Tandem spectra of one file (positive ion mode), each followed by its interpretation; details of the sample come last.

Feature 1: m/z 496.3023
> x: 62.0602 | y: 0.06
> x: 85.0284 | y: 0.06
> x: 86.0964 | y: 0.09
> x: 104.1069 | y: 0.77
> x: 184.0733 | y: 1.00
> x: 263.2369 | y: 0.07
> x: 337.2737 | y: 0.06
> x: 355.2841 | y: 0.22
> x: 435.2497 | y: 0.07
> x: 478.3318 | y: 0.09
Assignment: Ion formula C23H47NO8P+; adduct and structure open. Likely class: Glycerophospholipids. Confidence 0.94. Retention time: 807 s.
Peak assignments: 62.0602: C2H8NO+; 85.0284: C4H5O2+; 86.0964: C5H12N+; 104.1069: C5H14NO+; 184.0733: C5H15NO4P+; 263.2369: C18H31O+; 337.2737: C21H37O3+ (C2H10NO5P lost); 355.2841: C21H39O4+ (C2H8NO4P lost); 435.2497: C21H40O7P+ (C2H7NO lost)

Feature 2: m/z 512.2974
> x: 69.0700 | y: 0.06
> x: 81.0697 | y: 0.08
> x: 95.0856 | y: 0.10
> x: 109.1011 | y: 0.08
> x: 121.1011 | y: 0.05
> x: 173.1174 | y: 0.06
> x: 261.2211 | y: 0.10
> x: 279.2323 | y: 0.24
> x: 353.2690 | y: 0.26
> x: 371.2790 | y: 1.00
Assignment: Ion formula C23H47NO9P+; adduct and structure open. Confidence 0.99. Retention time: 790 s.
Peak assignments: 69.0700: C5H9+; 81.0697: C6H9+; 95.0856: C7H11+; 109.1011: C8H13+; 121.1011: C9H13+; 173.1174: C9H17O3+; 261.2211: C18H29O+; 279.2323: C18H31O2+; 353.2690: C21H37O4+ (C2H10NO5P lost); 371.2790: C21H39O5+ (C2H8NO4P lost)

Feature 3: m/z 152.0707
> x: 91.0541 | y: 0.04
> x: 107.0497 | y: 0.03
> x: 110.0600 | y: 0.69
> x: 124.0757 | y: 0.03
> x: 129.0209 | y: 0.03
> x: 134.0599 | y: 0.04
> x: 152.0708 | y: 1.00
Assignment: Ion formula C8H10NO2+; adduct and structure open. Confidence 1.00. Retention time: 779 s.
Peak assignments: 91.0541: C7H7+ (CH3NO2 lost); 107.0497: C7H7O+ (CH3NO lost); 110.0600: C6H8NO+ (C2H2O lost); 124.0757: C7H10NO+ (CO lost); 134.0599: C8H8NO+ (H2O lost); 152.0708: C8H10NO2+ (precursor)

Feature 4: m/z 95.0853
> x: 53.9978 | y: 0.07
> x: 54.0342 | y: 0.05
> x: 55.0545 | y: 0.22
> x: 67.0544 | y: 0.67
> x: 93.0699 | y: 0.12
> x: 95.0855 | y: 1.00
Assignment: Ion formula C7H11+; adduct and structure open. Confidence 1.00. Retention time: 818 s.
Peak assignments: 55.0545: C4H7+ (C3H4 lost); 67.0544: C5H7+ (C2H4 lost); 95.0855: C7H11+ (precursor)

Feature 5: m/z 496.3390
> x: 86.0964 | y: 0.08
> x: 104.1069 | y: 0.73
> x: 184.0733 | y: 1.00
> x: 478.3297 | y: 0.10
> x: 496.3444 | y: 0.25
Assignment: [M+H]+ of LPC 16:0, C24H50NO7P (rule-based lipid annotation). Retention time: 816 s.
Peak assignments: 86.0964: C5H12N+; 104.1069: C5H14NO+; 184.0733: C5H15NO4P+; 478.3297: C24H49NO6P+ (H2O lost); 496.3444: C24H51NO7P+ (precursor)

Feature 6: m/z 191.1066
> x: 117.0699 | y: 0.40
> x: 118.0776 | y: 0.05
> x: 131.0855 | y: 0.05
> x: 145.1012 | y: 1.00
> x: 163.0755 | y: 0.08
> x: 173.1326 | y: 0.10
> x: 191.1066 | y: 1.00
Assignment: Ion formula C12H15O2+; adduct and structure open. Confidence 1.00. Retention time: 786 s.
Peak assignments: 117.0699: C9H9+ (C3H6O2 lost); 131.0855: C10H11+ (C2H4O2 lost); 145.1012: C11H13+ (CH2O2 lost); 163.0755: C10H11O2+ (C2H4 lost); 191.1066: C12H15O2+ (precursor)

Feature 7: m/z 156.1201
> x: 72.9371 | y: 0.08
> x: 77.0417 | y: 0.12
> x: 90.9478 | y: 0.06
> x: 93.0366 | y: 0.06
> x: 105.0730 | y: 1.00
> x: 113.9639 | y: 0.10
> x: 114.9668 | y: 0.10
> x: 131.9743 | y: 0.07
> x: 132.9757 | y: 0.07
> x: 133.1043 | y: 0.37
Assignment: No confident match or formula. Retention time: 782 s.

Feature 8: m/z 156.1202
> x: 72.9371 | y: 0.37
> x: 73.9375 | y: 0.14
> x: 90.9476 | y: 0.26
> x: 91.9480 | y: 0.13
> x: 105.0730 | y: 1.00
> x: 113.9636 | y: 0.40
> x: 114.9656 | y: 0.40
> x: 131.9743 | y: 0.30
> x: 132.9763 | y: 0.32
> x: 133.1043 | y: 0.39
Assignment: Not annotated. Retention time: 796 s.

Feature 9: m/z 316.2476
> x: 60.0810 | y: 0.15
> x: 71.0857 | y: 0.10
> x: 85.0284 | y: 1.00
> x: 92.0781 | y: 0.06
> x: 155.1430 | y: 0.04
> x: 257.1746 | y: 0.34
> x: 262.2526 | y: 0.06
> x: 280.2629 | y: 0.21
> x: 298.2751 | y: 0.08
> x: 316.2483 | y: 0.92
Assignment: [M+H]+ of CAR 10:0, C17H33NO4 (rule-based lipid annotation). Retention time: 787 s.
Peak assignments: 60.0810: C3H10N+; 71.0857: C5H11+; 85.0284: C4H5O2+; 155.1430: C10H19O+ (C7H15NO3 lost); 257.1746: C14H25O4+ (C3H9N lost); 316.2483: C17H34NO4+ (precursor)

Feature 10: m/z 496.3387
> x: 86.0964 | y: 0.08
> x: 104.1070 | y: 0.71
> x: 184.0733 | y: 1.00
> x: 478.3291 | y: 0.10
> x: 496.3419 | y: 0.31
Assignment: [M+H]+ of LPC 16:0, C24H50NO7P (rule-based lipid annotation). Retention time: 809 s.
Peak assignments: 86.0964: C5H12N+; 104.1070: C5H14NO+; 184.0733: C5H15NO4P+; 478.3291: C24H49NO6P+ (H2O lost); 496.3419: C24H51NO7P+ (precursor)

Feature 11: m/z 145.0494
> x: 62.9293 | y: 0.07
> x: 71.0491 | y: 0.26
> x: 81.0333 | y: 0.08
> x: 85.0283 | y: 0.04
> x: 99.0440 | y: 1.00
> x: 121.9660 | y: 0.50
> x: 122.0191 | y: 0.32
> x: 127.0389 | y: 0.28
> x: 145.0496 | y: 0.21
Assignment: Ion formula C6H9O4+; adduct and structure open. Confidence 1.00. Retention time: 782 s.
Peak assignments: 71.0491: C4H7O+ (C2H2O3 lost); 81.0333: C5H5O+ (CH2O2 + H2O lost); 85.0283: C4H5O2+ (C2H4O2 lost); 99.0440: C5H7O2+ (CH2O2 lost); 127.0389: C6H7O3+ (H2O lost); 145.0496: C6H9O4+ (precursor)

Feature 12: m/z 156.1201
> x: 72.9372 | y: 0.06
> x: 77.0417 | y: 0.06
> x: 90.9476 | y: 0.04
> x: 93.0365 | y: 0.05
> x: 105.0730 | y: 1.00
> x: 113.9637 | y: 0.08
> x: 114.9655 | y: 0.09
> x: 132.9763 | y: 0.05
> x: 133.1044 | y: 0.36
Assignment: Unassigned. Retention time: 775 s.

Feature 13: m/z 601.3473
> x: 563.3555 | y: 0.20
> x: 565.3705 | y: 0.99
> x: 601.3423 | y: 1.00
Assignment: Unknown. Retention time: 789 s.

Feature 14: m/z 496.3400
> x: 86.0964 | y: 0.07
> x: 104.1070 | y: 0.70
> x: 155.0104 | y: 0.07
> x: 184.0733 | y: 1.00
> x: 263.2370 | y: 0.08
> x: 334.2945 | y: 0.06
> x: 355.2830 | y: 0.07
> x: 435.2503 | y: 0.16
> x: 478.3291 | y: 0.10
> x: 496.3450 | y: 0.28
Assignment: [M+H]+ of LPC 16:0, C24H50NO7P (rule-based lipid annotation). Retention time: 803 s.
Peak assignments: 86.0964: C5H12N+; 104.1070: C5H14NO+; 155.0104: C3H8O5P+; 184.0733: C5H15NO4P+; 263.2370: C18H31O+; 334.2945: C18H40NO4+ (C6H11O3P lost); 355.2830: C21H39O4+ (C3H12NO3P lost); 478.3291: C24H49NO6P+ (H2O lost); 496.3450: C24H51NO7P+ (precursor)

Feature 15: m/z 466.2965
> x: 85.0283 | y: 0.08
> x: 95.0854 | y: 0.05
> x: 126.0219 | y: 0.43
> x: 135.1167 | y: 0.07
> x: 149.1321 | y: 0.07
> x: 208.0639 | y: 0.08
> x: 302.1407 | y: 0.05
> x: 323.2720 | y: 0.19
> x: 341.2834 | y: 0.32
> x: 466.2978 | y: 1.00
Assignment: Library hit: Taurolithocholic acid; C26H45NO5S; [M+H-H2O]+; CC(CCC(=O)NCCS(=O)(=O)O)C1CCC2C3CCC4CC(O)CCC4(C)C3CCC12C. Retention time: 797 s.
Peak assignments: 95.0854: C7H11+; 126.0219: C2H8NO3S+; 135.1167: C10H15+; 149.1321: C11H17+; 208.0639: C7H14NO4S+; 323.2720: C24H35+ (C2H9NO4S lost); 341.2834: C24H37O+ (C2H7NO3S lost); 466.2978: C26H44NO4S+ (precursor)

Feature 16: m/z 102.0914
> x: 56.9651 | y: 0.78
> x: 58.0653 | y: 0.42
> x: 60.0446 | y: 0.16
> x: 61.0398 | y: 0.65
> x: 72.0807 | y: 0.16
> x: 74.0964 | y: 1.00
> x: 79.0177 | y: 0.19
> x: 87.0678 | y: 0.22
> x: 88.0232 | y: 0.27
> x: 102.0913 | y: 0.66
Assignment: Ion formula C5H12NO+; adduct and structure open. Confidence 0.98. Retention time: 776 s.
Peak assignments: 58.0653: C3H8N+ (C2H4O lost); 60.0446: C2H6NO+ (C3H6 lost); 72.0807: C4H10N+ (CH2O lost); 74.0964: C4H12N+ (CO lost); 102.0913: C5H12NO+ (precursor)

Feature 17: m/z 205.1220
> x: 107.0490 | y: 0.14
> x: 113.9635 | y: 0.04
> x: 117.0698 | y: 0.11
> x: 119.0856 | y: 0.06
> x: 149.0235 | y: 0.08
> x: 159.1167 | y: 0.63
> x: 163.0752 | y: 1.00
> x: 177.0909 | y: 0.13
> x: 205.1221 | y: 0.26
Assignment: Ion formula C13H17O2+; adduct and structure open. Confidence 1.00. Retention time: 783 s.
Peak assignments: 107.0490: C7H7O+ (C6H10O lost); 117.0698: C9H9+ (C4H8O2 lost); 119.0856: C9H11+ (C4H6O2 lost); 159.1167: C12H15+ (CH2O2 lost); 163.0752: C10H11O2+ (C3H6 lost); 177.0909: C11H13O2+ (C2H4 lost); 205.1221: C13H17O2+ (precursor)

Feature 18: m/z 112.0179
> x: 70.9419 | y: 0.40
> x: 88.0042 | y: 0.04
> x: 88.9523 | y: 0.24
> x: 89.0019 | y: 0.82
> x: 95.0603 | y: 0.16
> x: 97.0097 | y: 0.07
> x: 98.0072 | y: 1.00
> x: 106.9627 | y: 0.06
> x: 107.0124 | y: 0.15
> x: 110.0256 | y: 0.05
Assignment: Unassigned. Retention time: 815 s.

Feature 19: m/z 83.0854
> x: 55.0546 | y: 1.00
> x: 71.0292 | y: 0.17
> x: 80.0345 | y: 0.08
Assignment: Ion formula C6H11+; adduct and structure open. Confidence 1.00. Retention time: 785 s.
Peak assignments: 55.0546: C4H7+ (C2H4 lost)
Candidates for C6H12O [M+H-H2O]+, with the chance of each: 3-Hexen-1-ol, CCC=CCCO, p=0.20; 1-hexen-3-ol, C=CC(O)CCC, p=0.08; Cyclohexanol, OC1CCCCC1, p=0.06; none of these, p=0.66

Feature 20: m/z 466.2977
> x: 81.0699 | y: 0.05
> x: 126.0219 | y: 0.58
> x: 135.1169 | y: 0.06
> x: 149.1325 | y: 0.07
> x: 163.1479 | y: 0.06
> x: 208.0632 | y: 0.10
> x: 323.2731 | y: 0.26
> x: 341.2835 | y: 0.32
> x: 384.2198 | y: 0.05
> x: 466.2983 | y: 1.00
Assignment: Taurolithocholic acid, C26H45NO5S, [M+H-H2O]+, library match (level 2). SMILES CC(CCC(=O)NCCS(=O)(=O)O)C1CCC2C3CCC4CC(O)CCC4(C)C3CCC12C. Retention time: 784 s.
Peak assignments: 81.0699: C6H9+; 126.0219: C2H8NO3S+; 135.1169: C10H15+; 149.1325: C11H17+; 163.1479: C12H19+; 208.0632: C7H14NO4S+; 323.2731: C24H35+ (C2H9NO4S lost); 341.2835: C24H37O+ (C2H7NO3S lost); 384.2198: C20H34NO4S+ (C6H10 lost); 466.2983: C26H44NO4S+ (precursor)

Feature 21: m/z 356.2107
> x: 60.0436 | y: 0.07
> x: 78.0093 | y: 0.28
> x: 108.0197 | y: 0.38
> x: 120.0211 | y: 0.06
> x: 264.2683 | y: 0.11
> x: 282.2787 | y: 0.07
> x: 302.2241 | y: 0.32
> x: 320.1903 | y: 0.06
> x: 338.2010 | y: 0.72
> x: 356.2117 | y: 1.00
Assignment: Not annotated. Retention time: 818 s.

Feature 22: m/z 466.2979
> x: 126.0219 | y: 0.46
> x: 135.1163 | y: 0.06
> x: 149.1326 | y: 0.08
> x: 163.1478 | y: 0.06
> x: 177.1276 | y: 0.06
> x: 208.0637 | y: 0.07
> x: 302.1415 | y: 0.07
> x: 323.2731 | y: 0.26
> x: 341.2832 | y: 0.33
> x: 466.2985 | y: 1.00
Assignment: Taurolithocholic acid, C26H45NO5S, [M+H-H2O]+, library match (level 2). SMILES CC12CCC3C(CCC4CC(O)CCC43C)C1CCC2C(C)CCC(=O)NCCS(=O)(=O)O. Retention time: 777 s.
Peak assignments: 126.0219: C2H8NO3S+; 135.1163: C10H15+; 149.1326: C11H17+; 163.1478: C12H19+; 177.1276: C12H17O+; 208.0637: C7H14NO4S+; 302.1415: C14H24NO4S+ (C12H20 lost); 323.2731: C24H35+ (C2H9NO4S lost); 341.2832: C24H37O+ (C2H7NO3S lost); 466.2985: C26H44NO4S+ (precursor)

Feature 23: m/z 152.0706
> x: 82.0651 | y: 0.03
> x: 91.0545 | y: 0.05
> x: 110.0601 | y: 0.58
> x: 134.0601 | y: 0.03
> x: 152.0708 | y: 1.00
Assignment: Ion formula C8H10NO2+; adduct and structure open. Confidence 1.00. Retention time: 785 s.
Peak assignments: 82.0651: C5H8N+ (C3H2O2 lost); 91.0545: C7H7+ (CH3NO2 lost); 110.0601: C6H8NO+ (C2H2O lost); 134.0601: C8H8NO+ (H2O lost); 152.0708: C8H10NO2+ (precursor)

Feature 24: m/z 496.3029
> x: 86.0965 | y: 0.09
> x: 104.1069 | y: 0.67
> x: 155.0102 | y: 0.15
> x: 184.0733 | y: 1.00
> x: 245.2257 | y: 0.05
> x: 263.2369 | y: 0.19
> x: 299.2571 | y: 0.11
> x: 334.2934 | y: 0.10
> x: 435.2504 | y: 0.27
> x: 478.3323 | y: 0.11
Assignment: Ion C23H47NO8P+, likely [M+H]+ of C23H46NO8P; structure open. Confidence 0.91. Retention time: 800 s.
Peak assignments: 86.0965: C5H12N+; 104.1069: C5H14NO+; 155.0102: C3H8O5P+; 184.0733: C5H15NO4P+; 245.2257: C18H29+; 263.2369: C18H31O+; 299.2571: C18H35O3+ (C5H12NO5P lost); 435.2504: C21H40O7P+ (C2H7NO lost)

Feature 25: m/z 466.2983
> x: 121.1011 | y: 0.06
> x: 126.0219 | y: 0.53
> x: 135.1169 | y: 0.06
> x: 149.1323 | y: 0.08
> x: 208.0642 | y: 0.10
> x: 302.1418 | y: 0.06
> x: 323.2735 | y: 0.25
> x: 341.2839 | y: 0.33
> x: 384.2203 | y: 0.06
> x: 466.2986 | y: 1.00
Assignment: [M+H-H2O]+ of Taurolithocholic acid (C26H45NO5S); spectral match. CC(CCC(=O)NCCS(=O)(=O)O)C1CCC2C3CCC4CC(O)CCC4(C)C3CCC12C Isomers are not excluded. Retention time: 790 s.
Peak assignments: 121.1011: C9H13+; 126.0219: C2H8NO3S+; 135.1169: C10H15+; 149.1323: C11H17+; 208.0642: C7H14NO4S+; 302.1418: C14H24NO4S+ (C12H20 lost); 323.2735: C24H35+ (C2H9NO4S lost); 341.2839: C24H37O+ (C2H7NO3S lost); 384.2203: C20H34NO4S+ (C6H10 lost); 466.2986: C26H44NO4S+ (precursor)

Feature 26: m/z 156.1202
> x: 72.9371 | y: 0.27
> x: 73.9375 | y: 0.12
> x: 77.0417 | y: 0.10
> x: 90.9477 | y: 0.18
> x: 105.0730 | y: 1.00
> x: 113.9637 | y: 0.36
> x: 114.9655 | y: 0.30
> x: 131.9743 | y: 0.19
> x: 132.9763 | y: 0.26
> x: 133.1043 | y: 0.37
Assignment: Unknown. Retention time: 804 s.

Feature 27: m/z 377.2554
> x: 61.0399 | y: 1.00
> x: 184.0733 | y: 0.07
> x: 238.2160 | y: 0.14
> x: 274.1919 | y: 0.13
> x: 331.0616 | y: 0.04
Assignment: No confident match or formula. Retention time: 805 s.

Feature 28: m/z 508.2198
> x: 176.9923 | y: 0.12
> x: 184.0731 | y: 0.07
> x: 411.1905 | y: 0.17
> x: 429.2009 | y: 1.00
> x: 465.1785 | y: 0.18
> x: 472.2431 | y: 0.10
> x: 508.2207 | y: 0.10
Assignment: Unknown. Retention time: 807 s.

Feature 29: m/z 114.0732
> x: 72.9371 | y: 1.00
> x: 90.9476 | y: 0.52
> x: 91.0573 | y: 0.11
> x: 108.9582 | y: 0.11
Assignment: No confident match or formula. Retention time: 795 s.

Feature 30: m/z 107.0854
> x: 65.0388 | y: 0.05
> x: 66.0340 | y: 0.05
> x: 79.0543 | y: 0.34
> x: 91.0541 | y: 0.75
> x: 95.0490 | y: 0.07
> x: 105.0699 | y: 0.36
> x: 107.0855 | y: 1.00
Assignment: Ion formula C8H11+; adduct and structure open. Confidence 1.00. Retention time: 787 s.
Peak assignments: 65.0388: C5H5+ (C3H6 lost); 79.0543: C6H7+ (C2H4 lost); 91.0541: C7H7+ (CH4 lost); 107.0855: C8H11+ (precursor)

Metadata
Organism: Homo sapiens
Preparation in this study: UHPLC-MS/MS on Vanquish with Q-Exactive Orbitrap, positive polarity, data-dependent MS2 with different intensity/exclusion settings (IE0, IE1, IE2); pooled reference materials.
Material: vaginal fluid
Method: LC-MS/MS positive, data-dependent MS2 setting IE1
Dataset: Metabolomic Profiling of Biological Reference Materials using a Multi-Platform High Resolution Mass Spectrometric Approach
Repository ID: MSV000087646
